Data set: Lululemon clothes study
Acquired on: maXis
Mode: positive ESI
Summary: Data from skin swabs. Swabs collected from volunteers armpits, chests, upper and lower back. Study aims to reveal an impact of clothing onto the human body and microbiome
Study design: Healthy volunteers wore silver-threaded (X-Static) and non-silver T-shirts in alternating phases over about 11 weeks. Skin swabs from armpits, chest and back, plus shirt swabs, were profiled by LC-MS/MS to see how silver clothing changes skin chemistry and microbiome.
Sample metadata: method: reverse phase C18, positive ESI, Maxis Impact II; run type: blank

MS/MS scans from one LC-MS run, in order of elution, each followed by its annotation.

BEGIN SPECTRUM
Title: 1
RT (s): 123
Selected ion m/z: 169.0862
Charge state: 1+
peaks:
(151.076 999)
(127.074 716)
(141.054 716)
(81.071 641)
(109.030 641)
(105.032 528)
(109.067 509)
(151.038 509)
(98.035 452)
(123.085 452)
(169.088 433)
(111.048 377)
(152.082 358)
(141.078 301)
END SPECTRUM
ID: Ion formula C9H13O3+; adduct and structure open. (p = 0.95).
Possible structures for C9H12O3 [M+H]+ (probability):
5-acetyl-3,6-dimethyl-2,3-dihydropyran-4-one, CC(=O)C1=C(C)OCC(C)C1=O, p=0.09
3-methyl-2-(3-oxobutyl)-2H-furan-5-one, CC(=O)CCC1OC(=O)C=C1C, p=0.09
Salinilactone E, CC(C)C(=O)C12CC1COC2=O, p=0.09
3-acetyl-4-ethenyl-5-methyloxolan-2-one, C=CC1C(C)OC(=O)C1C(C)=O, p=0.07
none of these, p=0.66
Peak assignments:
151.076 = C9H11O2+ (loss of H2O)
141.054 = C7H9O3+ (loss of C2H4)
127.074 = C7H11O2+ (loss of C2H2O)
109.067 = C7H9O+ (loss of C2H4O2)
81.071 = C6H9+ (loss of C3H4O3)

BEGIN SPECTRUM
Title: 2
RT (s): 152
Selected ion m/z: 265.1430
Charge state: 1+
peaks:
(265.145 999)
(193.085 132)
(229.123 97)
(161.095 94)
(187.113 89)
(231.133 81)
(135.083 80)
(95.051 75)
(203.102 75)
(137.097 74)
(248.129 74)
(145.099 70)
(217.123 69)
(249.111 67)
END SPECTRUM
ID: Ion formula C15H21O4+; adduct and structure open. (p = 0.99).
Peak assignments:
265.145 = precursor
249.111 = C14H17O4+ (loss of CH4)
229.123 = C15H17O2+ (loss of 2 H2O)
217.123 = C14H17O2+ (loss of CH4O2)
193.085 = C11H13O3+ (loss of C4H8O)
187.113 = C13H15O+ (loss of C2H6O3)
161.095 = C11H13O+
137.097 = C9H13O+
95.051 = C6H7O+

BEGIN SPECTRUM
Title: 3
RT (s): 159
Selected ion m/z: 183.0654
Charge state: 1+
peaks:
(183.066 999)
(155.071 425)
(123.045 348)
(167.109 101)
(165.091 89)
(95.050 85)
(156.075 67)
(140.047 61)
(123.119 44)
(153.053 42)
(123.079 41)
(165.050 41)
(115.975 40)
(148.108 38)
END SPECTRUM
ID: Likely formula C9H10O4 ([M+H]+, ion C9H11O4+). (p = 0.91).
Possible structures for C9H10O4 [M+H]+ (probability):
Syringaldehyde, COc1cc(C=O)cc(OC)c1O, p=0.24
2-hydroxy-4,6-dimethoxybenzaldehyde, COc1cc(O)c(C=O)c(OC)c1, p=0.14
4,5-dihydroxy-3-methoxy-2-methylbenzaldehyde, COc1c(C)c(C=O)cc(O)c1O, p=0.14
5-hydroxy-2,4-dimethoxybenzaldehyde, COc1cc(OC)c(C=O)cc1O, p=0.04
none of these, p=0.44
Peak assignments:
183.066 = precursor
155.071 = C8H11O3+ (loss of CO)
153.053 = C8H9O3+ (loss of CH2O)
123.045 = C7H7O2+ (loss of C2H4O2)
95.050 = C6H7O+ (loss of C3H4O3)

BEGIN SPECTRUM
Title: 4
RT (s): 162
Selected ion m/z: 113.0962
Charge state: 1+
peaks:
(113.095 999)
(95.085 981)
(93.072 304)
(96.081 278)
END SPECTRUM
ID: Likely formula C7H12O ([M+H]+, ion C7H13O+). Class: Organooxygen compounds. (p = 0.97).
Possible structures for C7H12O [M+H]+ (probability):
2-methylcyclohexanone, CC1CCCCC1=O, p=0.33
4-Heptenal, CCC=CCCC=O, p=0.05
5-Methyl-5-hexen-2-one, C=C(C)CCC(C)=O, p=0.05
5-Hepten-2-one, CC=CCCC(C)=O, p=0.05
4-methylcyclohexanone, CC1CCC(=O)CC1, p=0.04
none of these, p=0.48
Peak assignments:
113.095 = precursor
95.085 = C7H11+ (loss of H2O)

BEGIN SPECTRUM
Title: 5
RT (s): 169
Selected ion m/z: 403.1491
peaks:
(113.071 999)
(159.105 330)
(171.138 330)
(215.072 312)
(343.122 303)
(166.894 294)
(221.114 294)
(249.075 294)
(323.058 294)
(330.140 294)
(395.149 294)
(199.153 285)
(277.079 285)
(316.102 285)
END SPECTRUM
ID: Unassigned.

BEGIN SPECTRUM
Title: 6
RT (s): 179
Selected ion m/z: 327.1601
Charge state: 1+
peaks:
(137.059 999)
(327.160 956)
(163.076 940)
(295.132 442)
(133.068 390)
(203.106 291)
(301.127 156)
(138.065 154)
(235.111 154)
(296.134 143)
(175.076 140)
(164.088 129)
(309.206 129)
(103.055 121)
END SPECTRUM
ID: Ion formula C20H23O4+; adduct and structure open. (p = 0.99).
Possible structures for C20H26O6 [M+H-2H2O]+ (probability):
Secoisolariciresinol, COc1cc(CC(CO)C(CO)Cc2ccc(O)c(OC)c2)ccc1O, p=0.24
none of these, p=0.76
Peak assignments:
327.160 = precursor
295.132 = C19H19O3+ (loss of CH4O)
235.111 = C17H15O+ (loss of C3H8O3)
203.106 = C13H15O2+
175.076 = C11H11O2+
163.076 = C10H11O2+
137.059 = C8H9O2+
103.055 = C8H7+

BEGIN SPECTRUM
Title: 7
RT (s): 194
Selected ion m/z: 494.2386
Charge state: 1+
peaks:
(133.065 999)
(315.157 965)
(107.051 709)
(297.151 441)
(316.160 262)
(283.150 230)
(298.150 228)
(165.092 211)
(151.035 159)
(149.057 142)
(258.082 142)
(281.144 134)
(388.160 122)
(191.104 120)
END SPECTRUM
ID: Ion formula C25H36NO9+; adduct and structure open. Class: Diarylheptanoids. (p = 0.94).
Peak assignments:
388.160 = C17H26NO9+
315.157 = C19H23O4+
298.150 = C11H24NO8+
297.151 = C19H21O3+
283.150 = C22H19+
258.082 = C7H16NO9+
191.104 = C12H15O2+
165.092 = C10H13O2+
133.065 = C9H9O+
107.051 = C7H7O+

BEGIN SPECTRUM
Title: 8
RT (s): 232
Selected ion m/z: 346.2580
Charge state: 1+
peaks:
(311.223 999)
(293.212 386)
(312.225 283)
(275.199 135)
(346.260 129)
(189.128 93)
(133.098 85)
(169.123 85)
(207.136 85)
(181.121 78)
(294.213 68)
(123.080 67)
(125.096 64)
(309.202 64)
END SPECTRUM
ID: Likely formula C18H32O5 ([M+NH4]+, ion C18H36NO5+). (p = 0.91).
Peak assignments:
346.260 = precursor
311.223 = C18H31O4+ (loss of H2O + NH3)
293.212 = C18H29O3+ (loss of 2 H2O + NH3)
275.199 = C18H27O2+ (loss of H9NO3)
189.128 = C13H17O+
181.121 = C11H17O2+
169.123 = C10H17O2+
125.096 = C8H13O+
123.080 = C8H11O+

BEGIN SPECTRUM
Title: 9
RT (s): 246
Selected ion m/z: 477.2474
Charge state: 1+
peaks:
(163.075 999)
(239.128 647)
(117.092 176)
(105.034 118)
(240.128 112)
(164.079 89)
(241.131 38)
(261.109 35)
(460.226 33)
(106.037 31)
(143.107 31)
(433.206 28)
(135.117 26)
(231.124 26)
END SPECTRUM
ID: Ion formula C26H37O8+; adduct and structure open. Class: Benzene and substituted derivatives. (p = 0.99).
Peak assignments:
239.128 = C13H19O4+
163.075 = C10H11O2+
117.092 = C6H13O2+
105.034 = C7H5O+

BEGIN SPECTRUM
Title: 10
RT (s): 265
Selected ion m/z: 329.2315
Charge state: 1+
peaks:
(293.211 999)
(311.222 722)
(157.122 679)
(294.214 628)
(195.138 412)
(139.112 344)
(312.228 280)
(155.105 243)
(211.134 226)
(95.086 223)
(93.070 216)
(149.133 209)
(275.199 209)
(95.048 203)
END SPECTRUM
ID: Likely formula C18H32O5 ([M+H]+, ion C18H33O5+). (p = 0.79).
Peak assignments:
311.222 = C18H31O4+ (loss of H2O)
293.211 = C18H29O3+ (loss of 2 H2O)
275.199 = C18H27O2+ (loss of 3 H2O)
211.134 = C12H19O3+
195.138 = C12H19O2+
157.122 = C9H17O2+
155.105 = C9H15O2+
149.133 = C11H17+
139.112 = C9H15O+
95.086 = C7H11+
95.048 = C6H7O+
93.070 = C7H9+

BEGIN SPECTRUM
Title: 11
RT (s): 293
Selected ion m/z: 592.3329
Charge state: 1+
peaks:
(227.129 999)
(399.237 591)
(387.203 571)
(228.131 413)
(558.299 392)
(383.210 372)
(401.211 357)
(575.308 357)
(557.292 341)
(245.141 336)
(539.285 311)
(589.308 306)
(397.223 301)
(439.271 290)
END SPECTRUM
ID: Ion formula C28H50NO12+; adduct and structure open. Another ion of the same compound would help confirm this. (p = 0.92).
Peak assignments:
575.308 = C28H47O12+ (loss of NH3)
557.292 = C28H45O11+ (loss of H2O + NH3)
539.285 = C28H43O10+ (loss of 2 H2O + NH3)
439.271 = C24H39O7+
399.237 = C21H35O7+
397.223 = C21H33O7+
387.203 = C19H31O8+
383.210 = C20H31O7+
227.129 = C12H19O4+

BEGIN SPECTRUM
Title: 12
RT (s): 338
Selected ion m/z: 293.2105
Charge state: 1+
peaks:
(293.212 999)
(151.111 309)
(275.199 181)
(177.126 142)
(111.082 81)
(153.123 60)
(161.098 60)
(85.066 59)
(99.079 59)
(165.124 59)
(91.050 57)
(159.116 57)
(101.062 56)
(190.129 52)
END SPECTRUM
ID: Tentative composition C18H29O3+. (p = 0.82).
Peak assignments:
293.212 = precursor
275.199 = C18H27O2+ (loss of H2O)
177.126 = C12H17O+
161.098 = C11H13O+
159.116 = C12H15+
151.111 = C10H15O+
111.082 = C7H11O+
99.079 = C6H11O+
85.066 = C5H9O+

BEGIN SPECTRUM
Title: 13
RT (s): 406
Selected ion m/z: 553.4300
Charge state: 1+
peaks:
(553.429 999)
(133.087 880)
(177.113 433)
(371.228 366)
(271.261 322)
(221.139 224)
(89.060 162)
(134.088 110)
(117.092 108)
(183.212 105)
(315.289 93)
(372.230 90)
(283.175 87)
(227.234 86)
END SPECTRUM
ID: Likely formula C29H60O9 ([M+H]+, ion C29H61O9+). (p = 0.91).
Possible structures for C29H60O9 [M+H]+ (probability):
CCCCCCCCCCCCCOCCOCCOCCOCCOCCOCCOCCOCCO, p=0.36
CC(C)CCCCCCCCCCOCCOCCOCCOCCOCCOCCOCCOCCO, p=0.05
none of these, p=0.59
Peak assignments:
553.429 = precursor
371.228 = C16H35O9+
315.289 = C19H39O3+
283.175 = C12H27O7+
271.261 = C17H35O2+
221.139 = C10H21O5+
183.212 = C13H27+
177.113 = C8H17O4+
133.087 = C6H13O3+
117.092 = C6H13O2+
89.060 = C4H9O2+

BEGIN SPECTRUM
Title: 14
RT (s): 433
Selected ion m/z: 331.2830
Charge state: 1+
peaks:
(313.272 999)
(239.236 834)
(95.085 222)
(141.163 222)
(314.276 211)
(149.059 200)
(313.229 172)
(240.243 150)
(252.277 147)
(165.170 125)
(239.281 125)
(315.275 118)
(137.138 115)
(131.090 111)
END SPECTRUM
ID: Ion formula C19H39O4+; adduct and structure open. (p = 0.99).
Peak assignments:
313.272 = C19H37O3+ (loss of H2O)
239.236 = C16H31O+ (loss of C3H8O3)
141.163 = C10H21+
95.085 = C7H11+

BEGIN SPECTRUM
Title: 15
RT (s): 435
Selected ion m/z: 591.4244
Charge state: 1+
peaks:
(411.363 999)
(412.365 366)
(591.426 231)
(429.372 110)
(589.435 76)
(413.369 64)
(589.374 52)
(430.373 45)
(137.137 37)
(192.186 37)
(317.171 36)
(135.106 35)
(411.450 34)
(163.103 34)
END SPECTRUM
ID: Likely formula C35H58O7 ([M+H]+, ion C35H59O7+). (p = 0.90).
Possible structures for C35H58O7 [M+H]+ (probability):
CCC(CCC(C)C1CCC2C3C(=O)C=C4CC(OC5OC(CO)C(O)C(O)C5O)CCC4(C)C3CCC12C)C(C)C, p=0.47
none of these, p=0.53
Peak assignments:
591.426 = precursor
429.372 = C29H49O2+
411.363 = C29H47O+

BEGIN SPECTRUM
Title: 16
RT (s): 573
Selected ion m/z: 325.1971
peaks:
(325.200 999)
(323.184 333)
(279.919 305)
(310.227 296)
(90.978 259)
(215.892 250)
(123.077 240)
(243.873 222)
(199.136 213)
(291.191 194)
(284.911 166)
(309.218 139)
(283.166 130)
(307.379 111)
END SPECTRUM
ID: Unassigned.

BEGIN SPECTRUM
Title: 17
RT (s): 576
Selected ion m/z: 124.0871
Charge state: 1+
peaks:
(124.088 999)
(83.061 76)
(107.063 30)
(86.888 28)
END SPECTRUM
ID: Ion formula C6H10N3+; adduct and structure open. (p = 1.00).
Peak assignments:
124.088 = precursor
83.061 = C4H7N2+ (loss of C2H3N)
